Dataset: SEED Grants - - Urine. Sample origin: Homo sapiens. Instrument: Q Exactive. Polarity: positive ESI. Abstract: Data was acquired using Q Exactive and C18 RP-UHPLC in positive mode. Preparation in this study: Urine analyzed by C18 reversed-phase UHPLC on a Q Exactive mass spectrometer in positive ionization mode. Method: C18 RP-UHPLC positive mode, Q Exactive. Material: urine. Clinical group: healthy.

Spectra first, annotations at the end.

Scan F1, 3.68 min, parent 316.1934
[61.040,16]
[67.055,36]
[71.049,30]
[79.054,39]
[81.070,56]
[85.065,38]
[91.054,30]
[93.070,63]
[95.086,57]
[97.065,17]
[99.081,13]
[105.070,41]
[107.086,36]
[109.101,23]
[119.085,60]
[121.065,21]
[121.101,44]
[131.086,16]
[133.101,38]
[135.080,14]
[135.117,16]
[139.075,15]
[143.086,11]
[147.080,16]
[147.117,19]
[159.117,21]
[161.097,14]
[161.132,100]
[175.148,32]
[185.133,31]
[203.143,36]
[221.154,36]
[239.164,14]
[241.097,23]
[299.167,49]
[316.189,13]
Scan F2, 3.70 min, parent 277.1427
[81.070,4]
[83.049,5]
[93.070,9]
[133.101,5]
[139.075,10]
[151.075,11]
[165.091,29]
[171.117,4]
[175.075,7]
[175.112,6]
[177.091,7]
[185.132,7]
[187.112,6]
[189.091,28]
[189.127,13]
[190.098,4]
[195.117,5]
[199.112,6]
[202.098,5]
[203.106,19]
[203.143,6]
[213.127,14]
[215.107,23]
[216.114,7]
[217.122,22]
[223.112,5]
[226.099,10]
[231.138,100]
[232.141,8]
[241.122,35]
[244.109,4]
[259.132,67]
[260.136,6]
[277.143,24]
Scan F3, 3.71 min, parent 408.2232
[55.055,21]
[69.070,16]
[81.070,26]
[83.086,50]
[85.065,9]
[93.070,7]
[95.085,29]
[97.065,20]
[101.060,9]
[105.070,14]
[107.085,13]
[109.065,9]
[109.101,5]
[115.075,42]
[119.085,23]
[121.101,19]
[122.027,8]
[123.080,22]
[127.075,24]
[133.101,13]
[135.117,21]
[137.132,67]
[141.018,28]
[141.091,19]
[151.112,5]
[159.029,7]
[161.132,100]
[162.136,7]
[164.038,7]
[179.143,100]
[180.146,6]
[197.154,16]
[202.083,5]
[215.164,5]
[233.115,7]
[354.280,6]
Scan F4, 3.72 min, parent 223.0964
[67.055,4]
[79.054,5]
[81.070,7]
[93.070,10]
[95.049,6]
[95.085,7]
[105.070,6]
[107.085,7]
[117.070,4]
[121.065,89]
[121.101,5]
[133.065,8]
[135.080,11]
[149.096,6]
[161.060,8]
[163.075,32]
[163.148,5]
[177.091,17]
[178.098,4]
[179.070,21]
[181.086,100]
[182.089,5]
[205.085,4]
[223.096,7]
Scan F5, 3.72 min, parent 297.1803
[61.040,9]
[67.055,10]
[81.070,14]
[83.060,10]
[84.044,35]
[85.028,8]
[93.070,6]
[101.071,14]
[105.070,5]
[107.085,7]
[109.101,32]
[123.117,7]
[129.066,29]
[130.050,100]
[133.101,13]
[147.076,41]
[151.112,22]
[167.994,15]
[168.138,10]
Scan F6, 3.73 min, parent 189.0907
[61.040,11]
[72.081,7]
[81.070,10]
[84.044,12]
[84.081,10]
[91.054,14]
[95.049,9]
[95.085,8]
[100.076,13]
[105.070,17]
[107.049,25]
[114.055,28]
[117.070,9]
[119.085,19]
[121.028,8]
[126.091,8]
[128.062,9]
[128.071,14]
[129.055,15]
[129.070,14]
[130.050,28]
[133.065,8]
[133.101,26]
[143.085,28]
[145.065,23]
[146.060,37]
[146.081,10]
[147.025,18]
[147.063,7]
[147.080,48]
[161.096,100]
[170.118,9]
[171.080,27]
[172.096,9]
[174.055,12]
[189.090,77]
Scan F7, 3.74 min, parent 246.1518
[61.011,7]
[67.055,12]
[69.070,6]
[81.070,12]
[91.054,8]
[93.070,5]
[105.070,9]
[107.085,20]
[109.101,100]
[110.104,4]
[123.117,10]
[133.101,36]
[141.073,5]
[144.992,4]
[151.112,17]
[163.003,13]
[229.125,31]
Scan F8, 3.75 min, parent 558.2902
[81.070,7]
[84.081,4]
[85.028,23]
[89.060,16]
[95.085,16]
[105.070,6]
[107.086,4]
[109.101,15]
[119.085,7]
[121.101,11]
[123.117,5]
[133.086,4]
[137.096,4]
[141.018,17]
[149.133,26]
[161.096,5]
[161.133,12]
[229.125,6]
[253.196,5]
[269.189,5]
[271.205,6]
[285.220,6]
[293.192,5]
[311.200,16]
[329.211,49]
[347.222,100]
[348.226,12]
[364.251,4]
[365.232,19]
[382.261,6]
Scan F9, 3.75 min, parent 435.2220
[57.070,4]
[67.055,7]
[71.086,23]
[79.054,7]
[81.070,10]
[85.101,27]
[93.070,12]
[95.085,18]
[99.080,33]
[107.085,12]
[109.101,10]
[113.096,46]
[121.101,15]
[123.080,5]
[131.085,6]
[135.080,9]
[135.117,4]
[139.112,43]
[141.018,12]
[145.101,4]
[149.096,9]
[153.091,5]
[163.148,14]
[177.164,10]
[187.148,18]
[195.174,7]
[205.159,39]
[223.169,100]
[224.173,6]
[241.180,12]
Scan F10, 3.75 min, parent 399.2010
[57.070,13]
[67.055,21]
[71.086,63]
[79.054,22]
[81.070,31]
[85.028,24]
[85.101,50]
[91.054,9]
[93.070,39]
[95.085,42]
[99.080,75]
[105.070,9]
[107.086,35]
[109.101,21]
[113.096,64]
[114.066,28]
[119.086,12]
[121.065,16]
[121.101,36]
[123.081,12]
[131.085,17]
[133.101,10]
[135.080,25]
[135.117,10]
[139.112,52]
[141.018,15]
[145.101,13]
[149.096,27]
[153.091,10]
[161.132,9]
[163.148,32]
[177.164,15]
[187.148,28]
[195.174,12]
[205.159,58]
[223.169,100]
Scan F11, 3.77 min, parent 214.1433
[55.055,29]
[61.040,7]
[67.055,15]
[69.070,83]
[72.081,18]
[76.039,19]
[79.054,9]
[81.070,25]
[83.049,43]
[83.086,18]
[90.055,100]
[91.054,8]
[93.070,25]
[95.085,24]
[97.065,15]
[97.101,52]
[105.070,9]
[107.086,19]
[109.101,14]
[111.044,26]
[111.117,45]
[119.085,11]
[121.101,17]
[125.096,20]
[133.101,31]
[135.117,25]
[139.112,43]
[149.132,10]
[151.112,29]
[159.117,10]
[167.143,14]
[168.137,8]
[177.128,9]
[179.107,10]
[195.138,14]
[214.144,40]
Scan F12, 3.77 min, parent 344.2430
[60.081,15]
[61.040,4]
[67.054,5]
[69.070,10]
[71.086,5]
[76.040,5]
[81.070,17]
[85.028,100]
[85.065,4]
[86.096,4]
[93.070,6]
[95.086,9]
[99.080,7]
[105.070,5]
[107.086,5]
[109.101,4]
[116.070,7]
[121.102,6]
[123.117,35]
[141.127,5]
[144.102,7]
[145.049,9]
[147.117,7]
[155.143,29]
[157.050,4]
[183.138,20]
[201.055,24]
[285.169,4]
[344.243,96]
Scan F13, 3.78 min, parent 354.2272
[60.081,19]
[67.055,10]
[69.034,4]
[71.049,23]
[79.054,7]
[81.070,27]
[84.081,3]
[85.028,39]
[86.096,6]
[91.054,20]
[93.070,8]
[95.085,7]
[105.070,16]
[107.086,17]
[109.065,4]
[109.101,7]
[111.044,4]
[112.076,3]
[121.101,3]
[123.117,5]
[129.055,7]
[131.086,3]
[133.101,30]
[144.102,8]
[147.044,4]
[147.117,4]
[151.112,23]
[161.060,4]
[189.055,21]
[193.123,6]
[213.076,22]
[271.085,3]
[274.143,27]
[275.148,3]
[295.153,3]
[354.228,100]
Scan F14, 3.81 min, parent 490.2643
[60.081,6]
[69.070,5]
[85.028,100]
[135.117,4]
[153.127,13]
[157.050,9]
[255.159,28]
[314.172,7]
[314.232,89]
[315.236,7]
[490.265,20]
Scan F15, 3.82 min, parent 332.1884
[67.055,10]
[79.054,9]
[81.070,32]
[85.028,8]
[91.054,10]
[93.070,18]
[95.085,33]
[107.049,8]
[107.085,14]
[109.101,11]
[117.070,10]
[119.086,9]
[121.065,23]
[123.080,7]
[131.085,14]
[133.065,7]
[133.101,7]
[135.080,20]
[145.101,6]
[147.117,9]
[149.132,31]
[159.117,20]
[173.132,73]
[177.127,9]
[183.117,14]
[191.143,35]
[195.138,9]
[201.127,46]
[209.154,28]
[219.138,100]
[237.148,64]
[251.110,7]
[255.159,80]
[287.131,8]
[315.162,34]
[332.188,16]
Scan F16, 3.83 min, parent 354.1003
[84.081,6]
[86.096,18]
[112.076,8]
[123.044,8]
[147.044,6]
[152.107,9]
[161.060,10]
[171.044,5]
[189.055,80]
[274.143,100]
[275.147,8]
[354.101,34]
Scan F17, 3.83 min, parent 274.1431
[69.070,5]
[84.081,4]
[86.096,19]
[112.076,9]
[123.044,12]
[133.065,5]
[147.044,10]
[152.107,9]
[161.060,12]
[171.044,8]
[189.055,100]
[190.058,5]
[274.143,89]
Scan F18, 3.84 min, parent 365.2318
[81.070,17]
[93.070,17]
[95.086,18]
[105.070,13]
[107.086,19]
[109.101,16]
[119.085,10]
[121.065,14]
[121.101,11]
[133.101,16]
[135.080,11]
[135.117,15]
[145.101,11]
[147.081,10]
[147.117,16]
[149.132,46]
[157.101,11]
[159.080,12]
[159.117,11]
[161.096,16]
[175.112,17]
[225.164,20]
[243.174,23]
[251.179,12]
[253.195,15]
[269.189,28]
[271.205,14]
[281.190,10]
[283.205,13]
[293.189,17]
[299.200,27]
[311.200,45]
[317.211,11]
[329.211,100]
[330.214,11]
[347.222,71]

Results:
F1 (316.1934): Tentative composition C16H30NO3S+. (p = 0.78).
Peaks:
- 299.167 = C16H27O3S+ loss of NH3
- 239.164 = C14H23O3+ loss of C2H7NS
- 221.154 = C14H21O2+ loss of C2H9NOS
- 203.143 = C14H19O+ loss of C2H11NO2S
- 185.133 = C14H17+ loss of C2H13NO3S
- 175.148 = C13H19+ loss of C3H11NO3S
- 161.132 = C12H17+ loss of C4H13NO3S
- 161.097 = C11H13O+ loss of C5H17NO2S
- 159.117 = C12H15+ loss of C4H15NO3S
- 147.117 = C11H15+ loss of C5H15NO3S
- 147.080 = C10H11O+ loss of C6H19NO2S
- 143.086 = C11H11+ loss of C5H19NO3S
- 139.075 = C8H11O2+ loss of C8H19NOS
- 135.117 = C10H15+ loss of C6H15NO3S
- 135.080 = C9H11O+ loss of C7H19NO2S
- 133.101 = C10H13+ loss of C6H17NO3S
- 131.086 = C10H11+ loss of C6H19NO3S
- 121.101 = C9H13+ loss of C7H17NO3S
- 121.065 = C8H9O+ loss of C8H21NO2S
- 119.085 = C9H11+ loss of C7H19NO3S
- 109.101 = C8H13+
- 107.086 = C8H11+
- 105.070 = C8H9+
- 99.081 = C6H11O+
- 97.065 = C6H9O+
- 95.086 = C7H11+
- 93.070 = C7H9+
- 91.054 = C7H7+
- 85.065 = C5H9O+
- 81.070 = C6H9+
- 79.054 = C6H7+
- 71.049 = C4H7O+
- 67.055 = C5H7+
F2 (277.1427): Composition C16H21O4+; not identified further. (p = 1.00).
Peaks:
- 277.143 = C16H21O4+ (precursor)
- 259.132 = C16H19O3+ loss of H2O
- 241.122 = C16H17O2+ loss of 2 H2O
- 231.138 = C15H19O2+ loss of CH2O2
- 226.099 = C15H14O2+•
- 223.112 = C16H15O+ loss of 3 H2O
- 217.122 = C14H17O2+ loss of C2H4O2
- 215.107 = C14H15O2+ loss of C2H6O2
- 213.127 = C15H17O+ loss of CH2O2 + H2O
- 203.143 = C14H19O+ loss of C2H2O3
- 203.106 = C13H15O2+ loss of C3H6O2
- 199.112 = C14H15O+ loss of C2H6O3
- 195.117 = C15H15+ loss of CH6O4
- 189.127 = C13H17O+ loss of C3H4O3
- 189.091 = C12H13O2+ loss of C4H8O2
- 187.112 = C13H15O+ loss of C3H6O3
- 185.132 = C14H17+ loss of C2H4O4
- 177.091 = C11H13O2+ loss of C5H8O2
- 175.112 = C12H15O+ loss of C4H6O3
- 175.075 = C11H11O2+ loss of C5H10O2
- 171.117 = C13H15+ loss of C3H6O4
- 165.091 = C10H13O2+ loss of C6H8O2
- 151.075 = C9H11O2+ loss of C7H10O2
- 139.075 = C8H11O2+ loss of C8H10O2
- 133.101 = C10H13+ loss of C6H8O4
- 93.070 = C7H9+ loss of C9H12O4
- 83.049 = C5H7O+ loss of C11H14O3
- 81.070 = C6H9+ loss of C10H12O4
F3 (408.2232): C18H34NO9+; most likely C18H30O9 as [M+NH4]+. No structure assigned.
Peaks:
- 215.164 = C12H23O3+ loss of C6H11NO6
- 197.154 = C12H21O2+
- 179.143 = C12H19O+
- 161.132 = C12H17+
- 159.029 = C6H7O5+
- 151.112 = C10H15O+
- 141.091 = C8H13O2+
- 141.018 = C6H5O4+
- 137.132 = C10H17+
- 135.117 = C10H15+
- 133.101 = C10H13+
- 127.075 = C7H11O2+
- 123.080 = C8H11O+
- 121.101 = C9H13+
- 119.085 = C9H11+
- 115.075 = C6H11O2+
- 109.101 = C8H13+
- 109.065 = C7H9O+
- 107.085 = C8H11+
- 105.070 = C8H9+
- 101.060 = C5H9O2+
- 97.065 = C6H9O+
- 95.085 = C7H11+
- 93.070 = C7H9+
- 85.065 = C5H9O+
- 83.086 = C6H11+
- 81.070 = C6H9+
- 69.070 = C5H9+
- 55.055 = C4H7+
F4 (223.0964): Composition C12H15O4+; not identified further.
Peaks:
- 223.096 = C12H15O4+ (precursor)
- 205.085 = C12H13O3+ loss of H2O
- 181.086 = C10H13O3+ loss of C2H2O
- 179.070 = C10H11O3+ loss of C2H4O
- 177.091 = C11H13O2+ loss of CH2O2
- 163.075 = C10H11O2+ loss of C2H4O2
- 161.060 = C10H9O2+ loss of C2H6O2
- 149.096 = C10H13O+ loss of C2H2O3
- 135.080 = C9H11O+ loss of C3H4O3
- 133.065 = C9H9O+ loss of C3H6O3
- 121.101 = C9H13+ loss of C3H2O4
- 121.065 = C8H9O+ loss of C4H6O3
- 117.070 = C9H9+ loss of C3H6O4
- 107.085 = C8H11+ loss of C4H4O4
- 105.070 = C8H9+ loss of C4H6O4
- 95.085 = C7H11+ loss of C5H4O4
- 95.049 = C6H7O+ loss of C6H8O3
- 93.070 = C7H9+ loss of C5H6O4
- 81.070 = C6H9+ loss of C6H6O4
- 79.054 = C6H7+ loss of C6H8O4
- 67.055 = C5H7+ loss of C7H8O4
F5 (297.1803): C15H25N2O4+; most likely C15H24N2O4 as [M+H]+. No structure assigned. Class: Carboxylic acids and derivatives. (p = 0.73).
Peaks:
- 168.138 = C10H18NO+ loss of C5H7NO3
- 151.112 = C10H15O+ loss of C5H10N2O3
- 147.076 = C5H11N2O3+ loss of C10H14O
- 133.101 = C10H13+ loss of C5H12N2O4
- 130.050 = C5H8NO3+ loss of C10H17NO
- 129.066 = C5H9N2O2+ loss of C10H16O2
- 123.117 = C9H15+ loss of C6H10N2O4
- 109.101 = C8H13+ loss of C7H12N2O4
- 107.085 = C8H11+ loss of C7H14N2O4
- 105.070 = C8H9+ loss of C7H16N2O4
- 101.071 = C4H9N2O+ loss of C11H16O3
- 93.070 = C7H9+
- 85.028 = C4H5O2+
- 84.044 = C4H6NO+
- 83.060 = C4H7N2+
- 81.070 = C6H9+
- 67.055 = C5H7+
F6 (189.0907): Composition C12H13O2+; not identified further. (p = 1.00).
Peaks:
- 189.090 = C12H13O2+ (precursor)
- 171.080 = C12H11O+ loss of H2O
- 161.096 = C11H13O+ loss of CO
- 147.080 = C10H11O+ loss of C2H2O
- 145.065 = C10H9O+ loss of C2H4O
- 143.085 = C11H11+ loss of CH2O2
- 133.101 = C10H13+ loss of C2O2
- 133.065 = C9H9O+ loss of C3H4O
- 129.070 = C10H9+ loss of C2H4O2
- 121.028 = C7H5O2+ loss of C5H8
- 119.085 = C9H11+ loss of C3H2O2
- 117.070 = C9H9+ loss of C3H4O2
- 107.049 = C7H7O+ loss of C5H6O
- 105.070 = C8H9+ loss of C4H4O2
- 95.049 = C6H7O+ loss of C6H6O
- 91.054 = C7H7+ loss of C5H6O2
- 81.070 = C6H9+ loss of C6H4O2
F7 (246.1518): Composition C12H24NO2S+; not identified further.
Peaks:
- 229.125 = C12H21O2S+ loss of NH3
- 151.112 = C10H15O+ loss of C2H9NOS
- 141.073 = C8H13S+ loss of C4H11NO2
- 133.101 = C10H13+ loss of C2H11NO2S
- 123.117 = C9H15+ loss of C3H9NO2S
- 109.101 = C8H13+ loss of C4H11NO2S
- 107.085 = C8H11+ loss of C4H13NO2S
- 105.070 = C8H9+ loss of C4H15NO2S
- 93.070 = C7H9+ loss of C5H15NO2S
- 91.054 = C7H7+ loss of C5H17NO2S
- 81.070 = C6H9+ loss of C6H15NO2S
- 69.070 = C5H9+ loss of C7H15NO2S
- 67.055 = C5H7+ loss of C7H17NO2S
- 61.011 = C2H5S+ loss of C10H19NO2
F8 (558.2902): C27H44NO11+; most likely C27H40O11 as [M+NH4]+. No structure assigned. Class: Steroids and steroid derivatives.
Structure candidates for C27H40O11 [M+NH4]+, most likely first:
- CC12CCC(OC3OC(C(=O)O)C(O)C(O)C3O)CC1CCC1C2C(=O)CC2(C)C1CCC2(O)C(=O)CO 27%
- CC12CCC(O)CC1CCC1C2C(=O)CC2(C)C1CCC2(O)C(=O)COC1OC(C(=O)O)C(O)C(O)C1O 8%
- Tetrahydroaldosterone-3-glucuronide, CC12CCC(OC3OC(C(=O)O)C(O)C(O)C3O)CC1CCC1C2C2CC3(C(O)O2)C(C(=O)CO)CCC13 5%
- something else 60%
Peaks:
- 365.232 = C21H33O5+ loss of C6H11NO6
- 347.222 = C21H31O4+
- 329.211 = C21H29O3+
- 271.205 = C19H27O+
- 269.189 = C19H25O+
- 253.196 = C19H25+
- 161.133 = C12H17+
- 161.096 = C11H13O+
- 149.133 = C11H17+
- 141.018 = C6H5O4+
- 137.096 = C9H13O+
- 133.086 = C6H13O3+
- 123.117 = C9H15+
- 121.101 = C9H13+
- 119.085 = C9H11+
- 109.101 = C8H13+
- 107.086 = C8H11+
- 105.070 = C8H9+
- 95.085 = C7H11+
- 89.060 = C4H9O2+
- 85.028 = C4H5O2+
- 81.070 = C6H9+
F9 (435.2220): C20H35O10+; most likely C20H34O10 as [M+H]+. No structure assigned. Class: Fatty Acyls.
Peaks:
- 241.180 = C14H25O3+ loss of C6H10O7
- 223.169 = C14H23O2+
- 205.159 = C14H21O+
- 195.174 = C13H23O+
- 187.148 = C14H19+
- 177.164 = C13H21+
- 163.148 = C12H19+
- 153.091 = C9H13O2+
- 149.096 = C10H13O+
- 145.101 = C11H13+
- 141.018 = C6H5O4+
- 139.112 = C9H15O+
- 135.117 = C10H15+
- 135.080 = C9H11O+
- 131.085 = C10H11+
- 123.080 = C8H11O+
- 121.101 = C9H13+
- 113.096 = C7H13O+
- 109.101 = C8H13+
- 107.085 = C8H11+
- 99.080 = C6H11O+
- 95.085 = C7H11+
- 93.070 = C7H9+
- 85.101 = C6H13+
- 81.070 = C6H9+
- 79.054 = C6H7+
- 71.086 = C5H11+
- 67.055 = C5H7+
- 57.070 = C4H9+
F10 (399.2010): Composition C20H31O8+; not identified further. (p = 0.93).
Peaks:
- 223.169 = C14H23O2+ loss of C6H8O6
- 205.159 = C14H21O+ loss of C6H10O7
- 195.174 = C13H23O+
- 187.148 = C14H19+
- 177.164 = C13H21+
- 163.148 = C12H19+
- 161.132 = C12H17+
- 153.091 = C9H13O2+
- 149.096 = C10H13O+
- 145.101 = C11H13+
- 141.018 = C6H5O4+
- 139.112 = C9H15O+
- 135.117 = C10H15+
- 135.080 = C9H11O+
- 133.101 = C10H13+
- 131.085 = C10H11+
- 123.081 = C8H11O+
- 121.101 = C9H13+
- 121.065 = C8H9O+
- 119.086 = C9H11+
- 113.096 = C7H13O+
- 109.101 = C8H13+
- 107.086 = C8H11+
- 105.070 = C8H9+
- 99.080 = C6H11O+
- 95.085 = C7H11+
- 93.070 = C7H9+
- 91.054 = C7H7+
- 85.101 = C6H13+
- 85.028 = C4H5O2+
- 81.070 = C6H9+
- 79.054 = C6H7+
- 71.086 = C5H11+
- 67.055 = C5H7+
- 57.070 = C4H9+
F11 (214.1433): Composition C11H20NO3+; not identified further. Class: Carboxylic acids and derivatives.
Peaks:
- 214.144 = C11H20NO3+ (precursor)
- 179.107 = C11H15O2+ loss of H2O + NH3
- 151.112 = C10H15O+ loss of CH5NO2
- 139.112 = C9H15O+ loss of C2H5NO2
- 135.117 = C10H15+ loss of CH5NO3
- 133.101 = C10H13+ loss of CH7NO3
- 125.096 = C8H13O+ loss of C3H7NO2
- 121.101 = C9H13+ loss of C2H7NO3
- 119.085 = C9H11+ loss of C2H9NO3
- 111.117 = C8H15+ loss of C3H5NO3
- 111.044 = C6H7O2+ loss of C5H13NO
- 109.101 = C8H13+ loss of C3H7NO3
- 107.086 = C8H11+ loss of C3H9NO3
- 105.070 = C8H9+ loss of C3H11NO3
- 97.101 = C7H13+ loss of C4H7NO3
- 97.065 = C6H9O+ loss of C5H11NO2
- 95.085 = C7H11+ loss of C4H9NO3
- 93.070 = C7H9+ loss of C4H11NO3
- 91.054 = C7H7+ loss of C4H13NO3
- 90.055 = C3H8NO2+ loss of C8H12O
- 83.086 = C6H11+ loss of C5H9NO3
- 83.049 = C5H7O+ loss of C6H13NO2
- 81.070 = C6H9+ loss of C5H11NO3
- 79.054 = C6H7+ loss of C5H13NO3
- 76.039 = C2H6NO2+ loss of C9H14O
- 72.081 = C4H10N+ loss of C7H10O3
- 69.070 = C5H9+ loss of C6H11NO3
- 67.055 = C5H7+ loss of C6H13NO3
- 55.055 = C4H7+ loss of C7H13NO3
F12 (344.2430): acylcarnitine; CAR 11:1;O; C18H33NO5; [M+H]+.
Peaks:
- 344.243 = C18H34NO5+ (precursor)
- 285.169 = C15H25O5+ loss of C3H9N
- 183.138 = C11H19O2+ loss of C7H15NO3
- 157.050 = C7H9O4+ loss of C11H25NO
- 155.143 = C10H19O+ loss of C8H15NO4
- 147.117 = C11H15+ loss of C7H19NO5
- 145.049 = C6H9O4+ loss of C12H25NO
- 144.102 = C7H14NO2+
- 141.127 = C9H17O+
- 123.117 = C9H15+
- 121.102 = C9H13+
- 116.070 = C5H10NO2+
- 109.101 = C8H13+
- 107.086 = C8H11+
- 105.070 = C8H9+
- 99.080 = C6H11O+
- 95.086 = C7H11+
- 93.070 = C7H9+
- 86.096 = C5H12N+
- 85.065 = C5H9O+
- 85.028 = C4H5O2+
- 81.070 = C6H9+
- 76.040 = C2H6NO2+
- 71.086 = C5H11+
- 69.070 = C5H9+
- 67.054 = C5H7+
- 60.081 = C3H10N+
F13 (354.2272): Lipid: CAR 12:3;O (C19H31NO5, [M+H]+). Only the carbons, unsaturation and extra oxygens of the chain are known.
Peaks:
- 354.228 = C19H32NO5+ (precursor)
- 295.153 = C16H23O5+ loss of C3H9N
- 274.143 = C16H20NO3+ loss of C3H12O2
- 213.076 = C10H13O5+ loss of C9H19N
- 193.123 = C12H17O2+ loss of C7H15NO3
- 189.055 = C11H9O3+ loss of C8H23NO2
- 161.060 = C10H9O2+ loss of C9H23NO3
- 151.112 = C10H15O+
- 147.117 = C11H15+
- 147.044 = C9H7O2+
- 144.102 = C7H14NO2+
- 133.101 = C10H13+
- 131.086 = C10H11+
- 129.055 = C6H9O3+
- 123.117 = C9H15+
- 121.101 = C9H13+
- 112.076 = C6H10NO+
- 111.044 = C6H7O2+
- 109.101 = C8H13+
- 109.065 = C7H9O+
- 107.086 = C8H11+
- 105.070 = C8H9+
- 95.085 = C7H11+
- 93.070 = C7H9+
- 91.054 = C7H7+
- 86.096 = C5H12N+
- 85.028 = C4H5O2+
- 84.081 = C5H10N+
- 81.070 = C6H9+
- 79.054 = C6H7+
- 71.049 = C4H7O+
- 69.034 = C4H5O+
- 67.055 = C5H7+
- 60.081 = C3H10N+
F14 (490.2643): Composition C23H40NO10+; not identified further. Class: Fatty Acyls.
Peaks:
- 490.265 = C23H40NO10+ (precursor)
- 314.232 = C17H32NO4+ loss of C6H8O6
- 255.159 = C14H23O4+
- 157.050 = C7H9O4+
- 153.127 = C10H17O+
- 135.117 = C10H15+
- 85.028 = C4H5O2+
- 69.070 = C5H9+
- 60.081 = C3H10N+
F15 (332.1884): Composition C16H30NO4S+; not identified further.
Peaks:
- 332.188 = C16H30NO4S+ (precursor)
- 315.162 = C16H27O4S+ loss of NH3
- 287.131 = C14H23O4S+ loss of C2H7N
- 255.159 = C14H23O4+ loss of C2H7NS
- 251.110 = C14H19O2S+ loss of C2H11NO2
- 237.148 = C14H21O3+ loss of C2H9NOS
- 219.138 = C14H19O2+ loss of C2H11NO2S
- 209.154 = C13H21O2+ loss of C3H9NO2S
- 201.127 = C14H17O+ loss of C2H13NO3S
- 195.138 = C12H19O2+ loss of C4H11NO2S
- 191.143 = C13H19O+ loss of C3H11NO3S
- 183.117 = C14H15+ loss of C2H15NO4S
- 177.127 = C12H17O+ loss of C4H13NO3S
- 173.132 = C13H17+ loss of C3H13NO4S
- 159.117 = C12H15+ loss of C4H15NO4S
- 149.132 = C11H17+ loss of C5H13NO4S
- 147.117 = C11H15+ loss of C5H15NO4S
- 145.101 = C11H13+ loss of C5H17NO4S
- 135.080 = C9H11O+ loss of C7H19NO3S
- 133.101 = C10H13+ loss of C6H17NO4S
- 133.065 = C9H9O+ loss of C7H21NO3S
- 131.085 = C10H11+
- 123.080 = C8H11O+
- 121.065 = C8H9O+
- 119.086 = C9H11+
- 117.070 = C9H9+
- 109.101 = C8H13+
- 107.085 = C8H11+
- 107.049 = C7H7O+
- 95.085 = C7H11+
- 93.070 = C7H9+
- 91.054 = C7H7+
- 85.028 = C4H5O2+
- 81.070 = C6H9+
- 79.054 = C6H7+
- 67.055 = C5H7+
F16 (354.1003): C16H20NO6S+; most likely C16H19NO6S as [M+H]+. No structure assigned.
Structure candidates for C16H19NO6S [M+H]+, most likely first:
- O=C(C=CC=Cc1ccc(O)c(OS(=O)(=O)O)c1)N1CCCCC1 (in silico) 8%
- O=C(C=CC=Cc1ccc(OS(=O)(=O)O)c(O)c1)N1CCCCC1 (in silico) 7%
- something else 85%
Peaks:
- 354.101 = C16H20NO6S+ (precursor)
- 274.143 = C16H20NO3+ loss of SO3
- 189.055 = C11H9O3+ loss of C5H11NO3S
- 171.044 = C11H7O2+ loss of C5H13NO4S
- 161.060 = C10H9O2+ loss of C6H11NO4S
- 152.107 = C9H14NO+
- 147.044 = C9H7O2+
- 123.044 = C7H7O2+
- 112.076 = C6H10NO+
- 86.096 = C5H12N+
- 84.081 = C5H10N+
F17 (274.1431): Composition C16H20NO3+; not identified further. Class: Piperidines. (p = 1.00).
Peaks:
- 274.143 = C16H20NO3+ (precursor)
- 189.055 = C11H9O3+ loss of C5H11N
- 171.044 = C11H7O2+ loss of C5H13NO
- 161.060 = C10H9O2+ loss of C6H11NO
- 152.107 = C9H14NO+ loss of C7H6O2
- 147.044 = C9H7O2+ loss of C7H13NO
- 133.065 = C9H9O+ loss of C7H11NO2
- 123.044 = C7H7O2+ loss of C9H13NO
- 112.076 = C6H10NO+ loss of C10H10O2
- 86.096 = C5H12N+ loss of C11H8O3
- 84.081 = C5H10N+ loss of C11H10O3
- 69.070 = C5H9+
F18 (365.2318): Composition C21H33O5+; not identified further. Class: Steroids and steroid derivatives.
Peaks:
- 347.222 = C21H31O4+ loss of H2O
- 329.211 = C21H29O3+ loss of 2 H2O
- 317.211 = C20H29O3+ loss of CH4O2
- 311.200 = C21H27O2+ loss of 3 H2O
- 299.200 = C20H27O2+ loss of CH6O3
- 293.189 = C21H25O+ loss of H8O4
- 283.205 = C20H27O+ loss of CH6O4
- 281.190 = C20H25O+ loss of CH8O4
- 271.205 = C19H27O+ loss of C2H6O4
- 269.189 = C19H25O+ loss of C2H8O4
- 253.195 = C19H25+ loss of C2H8O5
- 251.179 = C19H23+ loss of C2H10O5
- 243.174 = C17H23O+ loss of C4H10O4
- 175.112 = C12H15O+ loss of C9H18O4
- 161.096 = C11H13O+
- 159.117 = C12H15+
- 159.080 = C11H11O+
- 157.101 = C12H13+
- 149.132 = C11H17+
- 147.117 = C11H15+
- 147.081 = C10H11O+
- 145.101 = C11H13+
- 135.117 = C10H15+
- 135.080 = C9H11O+
- 133.101 = C10H13+
- 121.101 = C9H13+
- 121.065 = C8H9O+
- 119.085 = C9H11+
- 109.101 = C8H13+
- 107.086 = C8H11+
- 105.070 = C8H9+
- 95.086 = C7H11+
- 93.070 = C7H9+
- 81.070 = C6H9+
